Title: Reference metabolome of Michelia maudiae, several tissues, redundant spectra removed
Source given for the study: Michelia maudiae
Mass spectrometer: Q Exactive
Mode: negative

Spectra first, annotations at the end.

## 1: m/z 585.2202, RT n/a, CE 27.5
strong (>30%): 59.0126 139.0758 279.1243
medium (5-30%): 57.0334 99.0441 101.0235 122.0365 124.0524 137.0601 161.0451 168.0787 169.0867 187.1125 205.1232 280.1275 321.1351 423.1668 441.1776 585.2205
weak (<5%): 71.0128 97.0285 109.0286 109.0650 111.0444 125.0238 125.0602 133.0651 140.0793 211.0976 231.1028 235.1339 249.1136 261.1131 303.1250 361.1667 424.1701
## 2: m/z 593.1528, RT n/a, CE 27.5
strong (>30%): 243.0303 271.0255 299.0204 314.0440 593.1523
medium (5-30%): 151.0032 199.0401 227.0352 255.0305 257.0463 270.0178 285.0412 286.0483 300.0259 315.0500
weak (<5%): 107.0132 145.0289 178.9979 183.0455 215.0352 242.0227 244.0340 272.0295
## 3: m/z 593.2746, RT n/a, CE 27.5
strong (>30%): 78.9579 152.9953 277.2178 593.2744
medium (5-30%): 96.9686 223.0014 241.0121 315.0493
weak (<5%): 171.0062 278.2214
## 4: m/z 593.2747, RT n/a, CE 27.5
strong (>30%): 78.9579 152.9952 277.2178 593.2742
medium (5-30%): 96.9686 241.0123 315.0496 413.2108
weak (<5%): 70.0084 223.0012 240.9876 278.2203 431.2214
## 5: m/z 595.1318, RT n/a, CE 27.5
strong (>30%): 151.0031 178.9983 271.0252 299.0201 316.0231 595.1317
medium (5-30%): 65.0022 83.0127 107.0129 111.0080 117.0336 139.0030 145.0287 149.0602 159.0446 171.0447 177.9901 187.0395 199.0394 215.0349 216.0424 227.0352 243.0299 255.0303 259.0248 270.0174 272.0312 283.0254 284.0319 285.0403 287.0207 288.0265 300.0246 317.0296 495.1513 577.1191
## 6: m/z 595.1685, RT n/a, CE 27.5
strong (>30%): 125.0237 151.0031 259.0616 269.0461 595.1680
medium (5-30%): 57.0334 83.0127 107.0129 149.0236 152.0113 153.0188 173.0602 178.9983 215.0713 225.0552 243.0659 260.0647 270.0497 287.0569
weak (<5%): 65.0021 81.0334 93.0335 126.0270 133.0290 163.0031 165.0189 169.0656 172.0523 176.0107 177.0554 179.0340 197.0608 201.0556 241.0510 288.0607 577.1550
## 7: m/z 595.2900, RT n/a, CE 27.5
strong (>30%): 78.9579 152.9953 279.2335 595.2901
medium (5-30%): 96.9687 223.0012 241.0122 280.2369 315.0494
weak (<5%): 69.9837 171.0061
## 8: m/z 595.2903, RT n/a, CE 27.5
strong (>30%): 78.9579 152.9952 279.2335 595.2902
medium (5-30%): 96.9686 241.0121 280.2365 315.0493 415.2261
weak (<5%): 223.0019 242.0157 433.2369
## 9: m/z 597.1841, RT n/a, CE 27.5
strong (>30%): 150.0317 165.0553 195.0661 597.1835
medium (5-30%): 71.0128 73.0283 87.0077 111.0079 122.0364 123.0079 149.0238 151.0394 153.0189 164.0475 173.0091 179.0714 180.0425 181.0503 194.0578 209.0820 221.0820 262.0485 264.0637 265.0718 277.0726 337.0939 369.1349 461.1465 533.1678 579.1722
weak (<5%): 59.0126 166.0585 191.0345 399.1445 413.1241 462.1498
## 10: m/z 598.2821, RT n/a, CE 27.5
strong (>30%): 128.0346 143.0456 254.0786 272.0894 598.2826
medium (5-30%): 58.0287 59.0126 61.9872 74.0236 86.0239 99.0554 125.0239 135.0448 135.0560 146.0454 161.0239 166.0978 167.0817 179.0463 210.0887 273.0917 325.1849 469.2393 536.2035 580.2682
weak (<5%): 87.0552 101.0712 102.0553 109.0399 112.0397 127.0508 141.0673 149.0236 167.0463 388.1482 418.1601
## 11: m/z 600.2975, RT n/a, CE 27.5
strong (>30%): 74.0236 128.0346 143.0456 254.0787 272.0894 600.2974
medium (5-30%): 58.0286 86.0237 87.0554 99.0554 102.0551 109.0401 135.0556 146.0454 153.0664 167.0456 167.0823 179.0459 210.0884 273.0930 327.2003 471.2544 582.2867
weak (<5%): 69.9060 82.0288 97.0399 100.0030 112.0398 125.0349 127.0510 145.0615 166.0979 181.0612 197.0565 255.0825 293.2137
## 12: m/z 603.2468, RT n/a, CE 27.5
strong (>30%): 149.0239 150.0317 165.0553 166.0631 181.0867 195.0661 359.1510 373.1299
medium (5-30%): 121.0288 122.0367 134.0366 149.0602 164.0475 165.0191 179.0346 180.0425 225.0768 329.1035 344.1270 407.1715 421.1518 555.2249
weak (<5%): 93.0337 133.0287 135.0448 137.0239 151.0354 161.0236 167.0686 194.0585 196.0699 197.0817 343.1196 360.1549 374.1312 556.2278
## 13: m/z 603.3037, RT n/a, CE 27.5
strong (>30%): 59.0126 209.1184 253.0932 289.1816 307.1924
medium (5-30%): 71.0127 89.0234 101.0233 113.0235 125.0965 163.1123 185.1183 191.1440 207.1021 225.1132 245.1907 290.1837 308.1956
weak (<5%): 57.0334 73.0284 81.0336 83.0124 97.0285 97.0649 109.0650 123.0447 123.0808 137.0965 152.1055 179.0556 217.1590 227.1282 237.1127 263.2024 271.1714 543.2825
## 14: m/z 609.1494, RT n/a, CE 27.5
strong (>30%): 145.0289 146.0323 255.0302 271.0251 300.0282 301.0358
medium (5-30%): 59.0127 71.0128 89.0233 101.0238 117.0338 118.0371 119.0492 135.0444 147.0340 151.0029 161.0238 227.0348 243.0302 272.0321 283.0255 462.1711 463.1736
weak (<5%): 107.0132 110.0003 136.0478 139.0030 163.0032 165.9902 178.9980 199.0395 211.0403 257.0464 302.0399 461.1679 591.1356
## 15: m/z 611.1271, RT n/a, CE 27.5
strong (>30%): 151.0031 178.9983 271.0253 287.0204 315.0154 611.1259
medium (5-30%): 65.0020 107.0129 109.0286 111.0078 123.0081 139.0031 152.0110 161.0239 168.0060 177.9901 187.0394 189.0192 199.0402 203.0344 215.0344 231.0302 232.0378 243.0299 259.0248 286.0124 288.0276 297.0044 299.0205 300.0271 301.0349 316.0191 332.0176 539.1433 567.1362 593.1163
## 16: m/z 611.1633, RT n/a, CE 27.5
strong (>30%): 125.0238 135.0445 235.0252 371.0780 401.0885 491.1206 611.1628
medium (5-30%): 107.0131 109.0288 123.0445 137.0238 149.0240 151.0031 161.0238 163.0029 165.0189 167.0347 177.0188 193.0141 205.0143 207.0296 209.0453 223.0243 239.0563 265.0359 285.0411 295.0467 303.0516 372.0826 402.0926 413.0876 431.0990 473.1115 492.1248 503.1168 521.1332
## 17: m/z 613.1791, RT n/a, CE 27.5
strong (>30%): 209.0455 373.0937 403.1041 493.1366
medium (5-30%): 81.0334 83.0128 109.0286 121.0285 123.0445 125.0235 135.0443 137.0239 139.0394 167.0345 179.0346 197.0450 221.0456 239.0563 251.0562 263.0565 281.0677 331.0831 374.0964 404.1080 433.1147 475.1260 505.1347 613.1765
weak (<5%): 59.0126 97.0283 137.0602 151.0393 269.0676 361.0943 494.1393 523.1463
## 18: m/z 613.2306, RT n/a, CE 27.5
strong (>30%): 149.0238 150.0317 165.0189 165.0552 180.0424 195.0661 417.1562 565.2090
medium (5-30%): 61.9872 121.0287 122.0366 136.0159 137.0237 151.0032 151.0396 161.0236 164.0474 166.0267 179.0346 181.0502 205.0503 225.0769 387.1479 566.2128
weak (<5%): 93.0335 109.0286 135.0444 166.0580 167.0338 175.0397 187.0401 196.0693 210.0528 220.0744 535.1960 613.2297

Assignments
1 (585.2202): Ion C27H37O14-, likely [M-H]- of C27H38O14; structure open.
Annotated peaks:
585.2205 C27H37O14- (precursor)
441.1776 C21H29O10-
423.1668 C21H27O9-
321.1351 C17H21O6-
303.1250 C17H19O5-
279.1243 C15H19O5-
249.1136 C14H17O4-
205.1232 C13H17O2-
187.1125 C13H15O-
169.0867 C9H13O3-
168.0787 C9H12O3-•
161.0451 C6H9O5-
139.0758 C8H11O2-
137.0601 C8H9O2-
111.0444 C6H7O2-
2 (593.1528): Ion C27H29O15-, likely [M-H]- of C27H30O15; structure open.
Annotated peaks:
593.1523 C27H29O15- (precursor)
314.0440 C16H10O7-•
285.0412 C15H9O6-
257.0463 C14H9O5-
243.0303 C13H7O5-
227.0352 C13H7O4-
199.0401 C12H7O3-
3 (593.2746): LPI 18:3, C27H47O12P, [M-H]-; lysophosphatidylinositol by its class-specific fragments.
Annotated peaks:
593.2744 C27H46O12P- (precursor)
315.0493 C9H16O10P-
277.2178 C18H29O2-
241.0121 C6H10O8P-
223.0014 C6H8O7P-
152.9953 C3H6O5P-
4 (593.2747): [M-H]- of LPI 18:3, C27H47O12P (rule-based lipid annotation).
Annotated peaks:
593.2742 C27H46O12P- (precursor)
431.2214 C21H36O7P-
413.2108 C21H34O6P-
315.0496 C9H16O10P-
277.2178 C18H29O2-
241.0123 C6H10O8P-
152.9952 C3H6O5P-
5 (595.1318): Ion C26H27O16-, likely [M-H]- of C26H28O16; structure open.
Annotated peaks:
595.1317 C26H27O16- (precursor)
577.1191 C26H25O15- (H2O lost)
495.1513 C23H27O12- (C3O4 lost)
317.0296 C15H9O8-
316.0231 C15H8O8-•
285.0403 C15H9O6-
259.0248 C13H7O6-
243.0299 C13H7O5-
227.0352 C13H7O4-
216.0424 C12H8O4-•
215.0349 C12H7O4-
199.0394 C12H7O3-
187.0395 C11H7O3-
171.0447 C11H7O2-
159.0446 C10H7O2-
149.0602 C9H9O2-
145.0287 C9H5O2-
111.0080 C5H3O3-
6 (595.1685): Ion C27H31O15-, likely [M-H]- of C27H32O15; structure open.
Annotated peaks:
595.1680 C27H31O15- (precursor)
287.0569 C15H11O6-
269.0461 C15H9O5-
259.0616 C14H11O5-
243.0659 C14H11O4-
241.0510 C14H9O4-
225.0552 C14H9O3-
215.0713 C13H11O3-
201.0556 C12H9O3-
173.0602 C11H9O2-
153.0188 C7H5O4-
125.0237 C6H5O3-
Ranked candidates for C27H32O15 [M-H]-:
CC1OC(OC2C(Oc3cc(O)c4c(c3)OC(c3ccc(O)cc3)C(O)C4=O)OC(CO)C(O)C2O)C(O)C(O)C1O, p=0.07
CC1OC(OCC2OC(Oc3cc(O)cc4c3C(=O)C(O)(Cc3ccc(O)cc3)O4)C(O)C(O)C2O)C(O)C(O)C1O, p=0.04
something else, p=0.89
7 (595.2900): Lipid: LPI 18:2 (C27H49O12P, [M-H]-).
Annotated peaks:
595.2901 C27H48O12P- (precursor)
315.0494 C9H16O10P-
279.2335 C18H31O2-
241.0122 C6H10O8P-
223.0012 C6H8O7P-
152.9953 C3H6O5P-
8 (595.2903): Level 3: LPI 18:2 | C27H49O12P | [M-H]-.
Annotated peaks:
595.2902 C27H48O12P- (precursor)
415.2261 C21H36O6P-
315.0493 C9H16O10P-
279.2335 C18H31O2-
241.0121 C6H10O8P-
152.9952 C3H6O5P-
9 (597.1841): Composition C27H33O15-; not identified further.
Annotated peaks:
597.1835 C27H33O15- (precursor)
579.1722 C27H31O14- (H2O lost)
533.1678 C26H29O12- (CH2O2 + H2O lost)
461.1465 C23H25O10-
413.1241 C22H21O8-
399.1445 C22H23O7-
369.1349 C21H21O6-
337.0939 C16H17O8-
277.0726 C14H13O6-
265.0718 C13H13O6-
221.0820 C12H13O4-
209.0820 C11H13O4-
195.0661 C10H11O4-
191.0345 C10H7O4-
181.0503 C9H9O4-
179.0714 C10H11O3-
173.0091 C6H5O6-
165.0553 C9H9O3-
153.0189 C7H5O4-
151.0394 C8H7O3-
150.0317 C8H6O3-•
149.0238 C8H5O3-
111.0079 C5H3O3-
10 (598.2821): Ion C28H44N3O9S-, likely [M-H]- of C28H45N3O9S; structure open.
Annotated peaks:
598.2826 C28H44N3O9S- (precursor)
469.2393 C23H37N2O6S-
325.1849 C18H29O3S-
272.0894 C10H14N3O6-
254.0786 C10H12N3O5-
210.0887 C9H12N3O3-
179.0463 C8H7N2O3-
166.0978 C8H12N3O-
161.0239 C9H5O3-
146.0454 C5H8NO4-
143.0456 C5H7N2O3-
135.0560 C7H7N2O-
135.0448 C8H7O2-
128.0346 C5H6NO3-
125.0239 C6H5O3-
109.0399 C5H5N2O-
102.0553 C4H8NO2-
11 (600.2975): Ion C28H46N3O9S-, likely [M-H]- of C28H47N3O9S; structure open.
Annotated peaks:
600.2974 C28H46N3O9S- (precursor)
582.2867 C28H44N3O8S- (H2O lost)
471.2544 C23H39N2O6S-
327.2003 C18H31O3S-
272.0894 C10H14N3O6-
254.0787 C10H12N3O5-
210.0884 C9H12N3O3-
197.0565 C8H9N2O4-
179.0459 C8H7N2O3-
167.0823 C8H11N2O2-
167.0456 C7H7N2O3-
153.0664 C7H9N2O2-
146.0454 C5H8NO4-
143.0456 C5H7N2O3-
135.0556 C7H7N2O-
128.0346 C5H6NO3-
127.0510 C5H7N2O2-
125.0349 C5H5N2O2-
109.0401 C5H5N2O-
12 (603.2468): Ion C31H39O12-, likely [M-H]- of C31H40O12; structure open. Likely class: Dibenzylbutane lignans.
Annotated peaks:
555.2249 C30H35O10- (CH4O2 lost)
421.1518 C21H25O9-
407.1715 C21H27O8-
373.1299 C20H21O7-
359.1510 C20H23O6-
343.1196 C19H19O6-
329.1035 C18H17O6-
225.0768 C11H13O5-
197.0817 C10H13O4-
195.0661 C10H11O4-
181.0867 C10H13O3-
180.0425 C9H8O4-•
179.0346 C9H7O4-
166.0631 C9H10O3-•
165.0553 C9H9O3-
165.0191 C8H5O4-
164.0475 C9H8O3-•
150.0317 C8H6O3-•
149.0602 C9H9O2-
149.0239 C8H5O3-
135.0448 C8H7O2-
134.0366 C8H6O2-•
133.0287 C8H5O2-
122.0367 C7H6O2-•
121.0288 C7H5O2-
Ranked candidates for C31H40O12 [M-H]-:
COc1cc(C(O)C(CO)Oc2ccc(C(O)C(CO)Oc3c(OC)cc(CCCO)cc3OC)cc2OC)ccc1O, p=0.18
COc1cc(C(O)C(CO)Oc2c(OC)cc(C(O)C(CO)Oc3ccc(CCCO)cc3OC)cc2OC)ccc1O (in silico), p=0.11
something else, p=0.71
13 (603.3037): Composition C29H47O13-; not identified further.
Annotated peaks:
307.1924 C18H27O4-
289.1816 C18H25O3-
271.1714 C18H23O2-
253.0932 C9H17O8-
245.1907 C17H25O-
237.1127 C13H17O4-
225.1132 C12H17O4-
209.1184 C12H17O3-
207.1021 C12H15O3-
191.1440 C13H19O-
185.1183 C10H17O3-
163.1123 C11H15O-
125.0965 C8H13O-
14 (609.1494): Ion C24H24F3N8O6S-; neutral C24H25F3N8O6S, RDBE 15; structure open.
Annotated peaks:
463.1736 C23H23N6O5-
101.0238 C4H5O3-
15 (611.1271): Ion C26H27O17-, likely [M-H]- of C26H28O17; structure open.
Annotated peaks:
611.1259 C26H27O17- (precursor)
593.1163 C26H25O16- (H2O lost)
567.1362 C25H27O15- (CO2 lost)
539.1433 C24H27O14- (C2O3 lost)
332.0176 C15H8O9-•
301.0349 C15H9O7-
288.0276 C14H8O7-•
259.0248 C13H7O6-
243.0299 C13H7O5-
232.0378 C12H8O5-•
231.0302 C12H7O5-
215.0344 C12H7O4-
203.0344 C11H7O4-
199.0402 C12H7O3-
187.0394 C11H7O3-
161.0239 C9H5O3-
16 (611.1633): Ion C27H31O16-, likely [M-H]- of C27H32O16; structure open.
Annotated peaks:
611.1628 C27H31O16- (precursor)
491.1206 C23H23O12-
431.0990 C21H19O10-
413.0876 C21H17O9-
401.0885 C20H17O9-
371.0780 C19H15O8-
303.0516 C15H11O7-
295.0467 C13H11O8-
285.0411 C15H9O6-
265.0359 C12H9O7-
239.0563 C11H11O6-
235.0252 C11H7O6-
223.0243 C10H7O6-
209.0453 C10H9O5-
207.0296 C10H7O5-
193.0141 C9H5O5-
177.0188 C9H5O4-
167.0347 C8H7O4-
165.0189 C8H5O4-
161.0238 C9H5O3-
149.0240 C8H5O3-
137.0238 C7H5O3-
135.0445 C8H7O2-
125.0238 C6H5O3-
123.0445 C7H7O2-
109.0288 C6H5O2-
Ranked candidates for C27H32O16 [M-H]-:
O=C(CC(=O)c1c(O)c(C2OC(CO)C(O)C(O)C2O)c(O)c(C2OC(CO)C(O)C(O)C2O)c1O)c1ccc(O)cc1, p=0.08
O=C1CC(c2ccc(O)c(O)c2)Oc2c1c(O)c(C1OC(CO)C(O)C(O)C1O)c(O)c2C1OC(CO)C(O)C(O)C1O (in silico), p=0.06
O=C1CC(O)(c2ccc(O)cc2)Oc2c1c(O)c(C1OC(CO)C(O)C(O)C1O)c(O)c2C1OC(CO)C(O)C(O)C1O, p=0.05
something else, p=0.81
17 (613.1791): Level 3: related to the [M-H]- ion of 1-[2,4,6-Trihydroxy-3,5-bis(beta-D-glucopyranosyl)phenyl]-3-phenyl-1-propanone, O=C(CCc1ccccc1)c1c(O)c(C2OC(CO)C(O)C(O)C2O)c(O)c(C2OC(CO)C(O)C(O)C2O)c1O, with +O2 (+31.9898 Da). Likely C27H34O16, observed as [M-H]-. Probably two more oxygens; the site is not known. The formula is firmer than the structure.
Annotated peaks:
613.1765 C27H33O16- (precursor)
505.1347 C24H25O12-
493.1366 C23H25O12-
475.1260 C23H23O11-
433.1147 C21H21O10-
403.1041 C20H19O9-
373.0937 C19H17O8-
361.0943 C18H17O8-
331.0831 C17H15O7-
239.0563 C11H11O6-
209.0455 C10H9O5-
197.0450 C9H9O5-
179.0346 C9H7O4-
167.0345 C8H7O4-
151.0393 C8H7O3-
139.0394 C7H7O3-
137.0602 C8H9O2-
137.0239 C7H5O3-
123.0445 C7H7O2-
18 (613.2306): Composition C32H37O12-; not identified further. Likely class: Furanoid lignans.
Annotated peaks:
613.2297 C32H37O12- (precursor)
565.2090 C31H33O10- (CH4O2 lost)
417.1562 C22H25O8-
225.0769 C11H13O5-
205.0503 C11H9O4-
195.0661 C10H11O4-
181.0502 C9H9O4-
180.0424 C9H8O4-•
179.0346 C9H7O4-
175.0397 C10H7O3-
166.0267 C8H6O4-•
165.0552 C9H9O3-
165.0189 C8H5O4-
151.0396 C8H7O3-
150.0317 C8H6O3-•
149.0238 C8H5O3-
137.0237 C7H5O3-
135.0444 C8H7O2-
122.0366 C7H6O2-•
